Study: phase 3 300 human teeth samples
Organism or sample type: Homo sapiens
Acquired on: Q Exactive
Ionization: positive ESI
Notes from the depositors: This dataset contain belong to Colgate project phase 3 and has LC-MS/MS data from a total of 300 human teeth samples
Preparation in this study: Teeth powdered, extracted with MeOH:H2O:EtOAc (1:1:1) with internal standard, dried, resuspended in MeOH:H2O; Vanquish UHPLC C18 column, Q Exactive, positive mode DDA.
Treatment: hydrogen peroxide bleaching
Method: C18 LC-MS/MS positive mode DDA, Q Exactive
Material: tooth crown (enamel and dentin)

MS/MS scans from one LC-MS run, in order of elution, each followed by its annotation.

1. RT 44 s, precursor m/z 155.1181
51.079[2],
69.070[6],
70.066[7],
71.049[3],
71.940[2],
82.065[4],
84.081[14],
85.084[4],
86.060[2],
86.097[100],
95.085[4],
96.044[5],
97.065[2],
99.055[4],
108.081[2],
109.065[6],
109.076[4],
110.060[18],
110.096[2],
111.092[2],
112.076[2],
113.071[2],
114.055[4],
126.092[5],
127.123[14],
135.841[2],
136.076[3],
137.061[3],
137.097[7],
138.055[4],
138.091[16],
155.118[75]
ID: Ion formula C8H15N2O+; adduct and structure open. Estimated probability 1.00.
Assigned peaks: 155.118 = precursor | 138.091 = C8H12NO+ (loss of NH3) | 127.123 = C7H15N2+ (loss of CO) | 126.092 = C7H12NO+ (loss of CH3N) | 110.060 = C6H8NO+ (loss of C2H7N) | 109.065 = C7H9O+ (loss of CH6N2) | 99.055 = C4H7N2O+ (loss of C4H8) | 96.044 = C5H6NO+ (loss of C3H9N) | 86.097 = C5H12N+ (loss of C3H3NO) | 84.081 = C5H10N+ (loss of C3H5NO) | 82.065 = C5H8N+ (loss of C3H7NO) | 70.066 = C4H8N+ (loss of C4H7NO) | 69.070 = C5H9+ (loss of C3H6N2O)

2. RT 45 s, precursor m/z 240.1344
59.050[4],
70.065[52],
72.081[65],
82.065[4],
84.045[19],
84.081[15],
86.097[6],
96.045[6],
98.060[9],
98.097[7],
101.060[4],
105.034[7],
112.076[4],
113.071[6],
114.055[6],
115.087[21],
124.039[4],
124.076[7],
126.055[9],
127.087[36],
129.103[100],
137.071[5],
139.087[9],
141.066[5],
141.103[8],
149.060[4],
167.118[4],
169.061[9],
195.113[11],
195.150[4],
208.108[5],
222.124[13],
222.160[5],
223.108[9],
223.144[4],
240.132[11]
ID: Ion formula C11H18N3O3+; adduct and structure open. Estimated probability 0.98.
Assigned peaks: 240.132 = precursor | 223.108 = C11H15N2O3+ (loss of NH3) | 222.124 = C11H16N3O2+ (loss of H2O) | 208.108 = C10H14N3O2+ (loss of CH4O) | 195.113 = C10H15N2O2+ (loss of CH3NO) | 169.061 = C7H9N2O3+ (loss of C4H9N) | 141.103 = C7H13N2O+ (loss of C4H5NO2) | 141.066 = C6H9N2O2+ (loss of C5H9NO) | 139.087 = C7H11N2O+ | 137.071 = C7H9N2O+ | 129.103 = C6H13N2O+ | 127.087 = C6H11N2O+ | 126.055 = C6H8NO2+ | 124.076 = C7H10NO+ | 115.087 = C5H11N2O+ | 114.055 = C5H8NO2+ | 113.071 = C5H9N2O+ | 112.076 = C6H10NO+ | 105.034 = C7H5O+ | 101.060 = C5H9O2+ | 98.097 = C6H12N+ | 98.060 = C5H8NO+ | 96.045 = C5H6NO+ | 86.097 = C5H12N+ | 84.081 = C5H10N+ | 84.045 = C4H6NO+ | 82.065 = C5H8N+ | 72.081 = C4H10N+ | 70.065 = C4H8N+ | 59.050 = C3H7O+

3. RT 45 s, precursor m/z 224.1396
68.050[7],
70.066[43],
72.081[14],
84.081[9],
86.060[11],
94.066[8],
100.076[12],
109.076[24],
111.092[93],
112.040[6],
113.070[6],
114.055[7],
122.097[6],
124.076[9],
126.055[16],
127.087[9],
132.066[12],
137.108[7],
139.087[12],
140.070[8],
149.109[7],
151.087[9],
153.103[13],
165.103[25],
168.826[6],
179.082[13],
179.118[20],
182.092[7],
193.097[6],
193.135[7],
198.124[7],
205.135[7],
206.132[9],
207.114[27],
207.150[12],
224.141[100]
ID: Ion formula C11H18N3O2+; adduct and structure open. Estimated probability 0.91.
Assigned peaks: 224.141 = precursor | 207.114 = C11H15N2O2+ (loss of NH3) | 198.124 = C9H16N3O2+ (loss of C2H2) | 193.097 = C10H13N2O2+ (loss of CH5N) | 179.118 = C10H15N2O+ (loss of CH3NO) | 179.082 = C9H11N2O2+ (loss of C2H7N) | 165.103 = C9H13N2O+ (loss of C2H5NO) | 153.103 = C8H13N2O+ (loss of C3H5NO) | 151.087 = C8H11N2O+ (loss of C3H7NO) | 149.109 = C9H13N2+ (loss of C2H5NO2) | 140.070 = C7H10NO2+ (loss of C4H8N2) | 139.087 = C7H11N2O+ (loss of C4H7NO) | 137.108 = C8H13N2+ (loss of C3H5NO2) | 127.087 = C6H11N2O+ (loss of C5H7NO) | 126.055 = C6H8NO2+ (loss of C5H10N2) | 124.076 = C7H10NO+ | 122.097 = C8H12N+ | 114.055 = C5H8NO2+ | 113.070 = C5H9N2O+ | 112.040 = C5H6NO2+ | 111.092 = C6H11N2+ | 109.076 = C6H9N2+ | 100.076 = C5H10NO+ | 94.066 = C6H8N+ | 86.060 = C4H8NO+ | 84.081 = C5H10N+ | 72.081 = C4H10N+ | 70.066 = C4H8N+ | 68.050 = C4H6N+

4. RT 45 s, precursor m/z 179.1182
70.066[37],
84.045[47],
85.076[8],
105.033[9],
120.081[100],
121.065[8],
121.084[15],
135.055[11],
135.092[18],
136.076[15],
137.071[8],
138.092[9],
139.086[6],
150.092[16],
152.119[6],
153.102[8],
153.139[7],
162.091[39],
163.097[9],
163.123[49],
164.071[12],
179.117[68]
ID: Ion formula C10H15N2O+; adduct and structure open. May be an in-source fragment. Estimated probability 0.98.
Assigned peaks: 179.117 = precursor | 162.091 = C10H12NO+ (loss of NH3) | 153.102 = C8H13N2O+ (loss of C2H2) | 150.092 = C9H12NO+ (loss of CH3N) | 139.086 = C7H11N2O+ (loss of C3H4) | 138.092 = C8H12NO+ (loss of C2H3N) | 137.071 = C7H9N2O+ (loss of C3H6) | 136.076 = C8H10NO+ (loss of C2H5N) | 135.092 = C8H11N2+ (loss of C2H4O) | 135.055 = C7H7N2O+ (loss of C3H8) | 121.065 = C8H9O+ (loss of C2H6N2) | 120.081 = C8H10N+ (loss of C2H5NO) | 105.033 = C7H5O+ (loss of C3H10N2) | 85.076 = C4H9N2+ (loss of C6H6O) | 84.045 = C4H6NO+ (loss of C6H9N) | 70.066 = C4H8N+

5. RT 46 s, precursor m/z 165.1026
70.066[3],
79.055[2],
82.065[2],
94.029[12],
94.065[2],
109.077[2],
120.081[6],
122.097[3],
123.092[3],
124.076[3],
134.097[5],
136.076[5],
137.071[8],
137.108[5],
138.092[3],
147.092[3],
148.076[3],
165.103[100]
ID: Ion formula C9H13N2O+; adduct and structure open. May be an in-source fragment. Estimated probability 0.99.
Assigned peaks: 165.103 = precursor | 148.076 = C9H10NO+ (loss of NH3) | 147.092 = C9H11N2+ (loss of H2O) | 138.092 = C8H12NO+ (loss of HCN) | 137.108 = C8H13N2+ (loss of CO) | 137.071 = C7H9N2O+ (loss of C2H4) | 136.076 = C8H10NO+ (loss of CH3N) | 124.076 = C7H10NO+ (loss of C2H3N) | 122.097 = C8H12N+ (loss of HNCO) | 120.081 = C8H10N+ (loss of CH3NO) | 109.077 = C6H9N2+ (loss of C3H4O) | 94.065 = C6H8N+ (loss of C3H5NO) | 94.029 = C5H4NO+ (loss of C4H9N) | 82.065 = C5H8N+ (loss of C4H5NO) | 79.055 = C6H7+ (loss of C3H6N2O) | 70.066 = C4H8N+ (loss of C5H5NO)

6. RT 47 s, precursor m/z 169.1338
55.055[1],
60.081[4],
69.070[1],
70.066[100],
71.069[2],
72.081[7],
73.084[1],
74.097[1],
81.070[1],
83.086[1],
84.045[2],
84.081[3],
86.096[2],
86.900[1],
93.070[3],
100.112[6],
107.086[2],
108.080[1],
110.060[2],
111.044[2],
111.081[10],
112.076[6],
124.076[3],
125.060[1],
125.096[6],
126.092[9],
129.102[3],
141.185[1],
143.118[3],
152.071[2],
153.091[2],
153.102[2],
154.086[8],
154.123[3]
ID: Ion formula C9H17N2O+; adduct and structure open. May be an in-source fragment. Estimated probability 0.98.
Assigned peaks: 126.092 = C7H12NO+ (loss of C2H5N) | 125.096 = C8H13O+ (loss of CH4N2) | 112.076 = C6H10NO+ (loss of C3H7N) | 111.081 = C7H11O+ (loss of C2H6N2) | 100.112 = C6H14N+ (loss of C3H3NO) | 72.081 = C4H10N+ (loss of C5H7NO) | 70.066 = C4H8N+ (loss of C5H9NO) | 60.081 = C3H10N+

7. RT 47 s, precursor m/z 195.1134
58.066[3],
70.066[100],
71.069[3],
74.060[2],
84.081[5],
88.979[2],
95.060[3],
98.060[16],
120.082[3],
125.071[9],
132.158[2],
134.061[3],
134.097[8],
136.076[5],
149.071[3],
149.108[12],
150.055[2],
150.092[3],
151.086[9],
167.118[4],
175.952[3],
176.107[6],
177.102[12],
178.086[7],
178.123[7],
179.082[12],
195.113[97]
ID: Ion formula C10H15N2O2+; adduct and structure open. Estimated probability 0.99.
Assigned peaks: 195.113 = precursor | 179.082 = C9H11N2O2+ (loss of CH4) | 178.086 = C10H12NO2+ (loss of NH3) | 177.102 = C10H13N2O+ (loss of H2O) | 167.118 = C9H15N2O+ (loss of CO) | 151.086 = C8H11N2O+ (loss of C2H4O) | 149.108 = C9H13N2+ (loss of CH2O2) | 136.076 = C8H10NO+ (loss of C2H5NO) | 134.097 = C9H12N+ (loss of CH3NO2) | 125.071 = C6H9N2O+ (loss of C4H6O) | 98.060 = C5H8NO+ (loss of C5H7NO) | 84.081 = C5H10N+ | 70.066 = C4H8N+

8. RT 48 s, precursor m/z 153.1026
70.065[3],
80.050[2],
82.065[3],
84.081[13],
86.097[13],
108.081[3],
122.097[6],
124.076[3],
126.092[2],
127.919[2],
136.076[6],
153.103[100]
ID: Ion formula C8H13N2O+; adduct and structure open. Estimated probability 0.99.
Assigned peaks: 153.103 = precursor | 136.076 = C8H10NO+ (loss of NH3) | 126.092 = C7H12NO+ (loss of HCN) | 124.076 = C7H10NO+ (loss of CH3N) | 108.081 = C7H10N+ (loss of CH3NO) | 86.097 = C5H12N+ (loss of C3HNO) | 84.081 = C5H10N+ (loss of C3H3NO) | 82.065 = C5H8N+ (loss of C3H5NO) | 80.050 = C5H6N+ (loss of C3H7NO) | 70.065 = C4H8N+ (loss of C4H5NO)

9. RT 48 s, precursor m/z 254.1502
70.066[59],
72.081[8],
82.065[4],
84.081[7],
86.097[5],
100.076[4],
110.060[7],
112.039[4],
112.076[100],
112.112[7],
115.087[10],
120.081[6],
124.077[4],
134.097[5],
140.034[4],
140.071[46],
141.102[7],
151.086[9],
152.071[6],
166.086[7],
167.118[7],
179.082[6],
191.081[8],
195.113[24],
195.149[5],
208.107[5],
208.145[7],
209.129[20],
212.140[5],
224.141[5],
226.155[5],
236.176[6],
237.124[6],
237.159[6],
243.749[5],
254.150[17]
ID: C12H20N3O3+; most likely C12H19N3O3 as [M+H]+. No structure assigned. Class: Carboxylic acids and derivatives. Estimated probability 0.87.
Assigned peaks: 254.150 = precursor | 237.124 = C12H17N2O3+ (loss of NH3) | 212.140 = C10H18N3O2+ (loss of C2H2O) | 209.129 = C11H17N2O2+ (loss of CH3NO) | 208.145 = C11H18N3O+ (loss of CH2O2) | 195.149 = C11H19N2O+ (loss of CHNO2) | 195.113 = C10H15N2O2+ (loss of C2H5NO) | 191.081 = C10H11N2O2+ (loss of C2H9NO) | 179.082 = C9H11N2O2+ (loss of C3H9NO) | 167.118 = C9H15N2O+ (loss of C3H5NO2) | 166.086 = C9H12NO2+ (loss of C3H8N2O) | 152.071 = C8H10NO2+ | 151.086 = C8H11N2O+ | 141.102 = C7H13N2O+ | 140.071 = C7H10NO2+ | 140.034 = C6H6NO3+ | 134.097 = C9H12N+ | 124.077 = C7H10NO+ | 120.081 = C8H10N+ | 115.087 = C5H11N2O+ | 112.112 = C7H14N+ | 112.076 = C6H10NO+ | 112.039 = C5H6NO2+ | 110.060 = C6H8NO+ | 100.076 = C5H10NO+ | 86.097 = C5H12N+ | 84.081 = C5H10N+ | 82.065 = C5H8N+ | 72.081 = C4H10N+ | 70.066 = C4H8N+
Possible structures for C12H19N3O3 [M+H]+ (probability): CC(=O)N1CCCC1C(=O)N1CCCC1C(N)=O, p=0.49 | CC=C(NC(=O)C1CCCN1C(C)=O)C(=O)NC, p=0.03 | not listed, p=0.48

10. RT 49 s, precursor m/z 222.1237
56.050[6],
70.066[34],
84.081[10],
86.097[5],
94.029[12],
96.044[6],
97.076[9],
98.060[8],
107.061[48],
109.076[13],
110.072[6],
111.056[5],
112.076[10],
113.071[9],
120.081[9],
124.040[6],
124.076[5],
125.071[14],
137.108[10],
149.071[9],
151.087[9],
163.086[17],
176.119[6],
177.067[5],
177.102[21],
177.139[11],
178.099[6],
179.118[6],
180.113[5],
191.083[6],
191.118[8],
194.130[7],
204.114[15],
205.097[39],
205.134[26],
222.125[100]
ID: C11H16N3O2+; most likely C11H15N3O2 as [M+H]+. No structure assigned. Estimated probability 0.83.
Assigned peaks: 222.125 = precursor | 205.097 = C11H13N2O2+ (loss of NH3) | 204.114 = C11H14N3O+ (loss of H2O) | 194.130 = C10H16N3O+ (loss of CO) | 191.083 = C10H11N2O2+ (loss of CH5N) | 180.113 = C9H14N3O+ (loss of C2H2O) | 179.118 = C10H15N2O+ (loss of HNCO) | 178.099 = C9H12N3O+ (loss of C2H4O) | 177.102 = C10H13N2O+ (loss of CH3NO) | 177.067 = C9H9N2O2+ (loss of C2H7N) | 176.119 = C10H14N3+ (loss of CH2O2) | 163.086 = C9H11N2O+ (loss of C2H5NO) | 151.087 = C8H11N2O+ (loss of C3H5NO) | 149.071 = C8H9N2O+ (loss of C3H7NO) | 137.108 = C8H13N2+ (loss of C3H3NO2) | 125.071 = C6H9N2O+ (loss of C5H7NO) | 124.076 = C7H10NO+ (loss of C4H6N2O) | 124.040 = C6H6NO2+ (loss of C5H10N2) | 120.081 = C8H10N+ | 113.071 = C5H9N2O+ | 112.076 = C6H10NO+ | 111.056 = C5H7N2O+ | 110.072 = C5H8N3+ | 109.076 = C6H9N2+ | 107.061 = C6H7N2+ | 98.060 = C5H8NO+ | 97.076 = C5H9N2+ | 96.044 = C5H6NO+ | 94.029 = C5H4NO+ | 86.097 = C5H12N+ | 84.081 = C5H10N+ | 70.066 = C4H8N+ | 56.050 = C3H6N+

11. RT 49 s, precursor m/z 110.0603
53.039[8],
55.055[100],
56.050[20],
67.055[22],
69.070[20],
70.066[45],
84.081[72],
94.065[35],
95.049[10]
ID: Ion formula C6H8NO+; adduct and structure open. Estimated probability 1.00.
Assigned peaks: 67.055 = C5H7+ (loss of HNCO) | 56.050 = C3H6N+ (loss of C3H2O) | 55.055 = C4H7+ (loss of C2HNO) | 53.039 = C4H5+ (loss of C2H3NO)

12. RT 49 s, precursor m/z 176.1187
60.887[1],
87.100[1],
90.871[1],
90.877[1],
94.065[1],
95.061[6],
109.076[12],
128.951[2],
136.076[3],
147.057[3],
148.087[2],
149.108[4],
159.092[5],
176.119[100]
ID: Ion formula C10H14N3+; adduct and structure open. Estimated probability 0.97.
Assigned peaks: 176.119 = precursor | 159.092 = C10H11N2+ (loss of NH3) | 149.108 = C9H13N2+ (loss of HCN) | 148.087 = C8H10N3+ (loss of C2H4) | 109.076 = C6H9N2+ (loss of C4H5N) | 95.061 = C5H7N2+ (loss of C5H7N) | 94.065 = C6H8N+ (loss of C4H6N2)
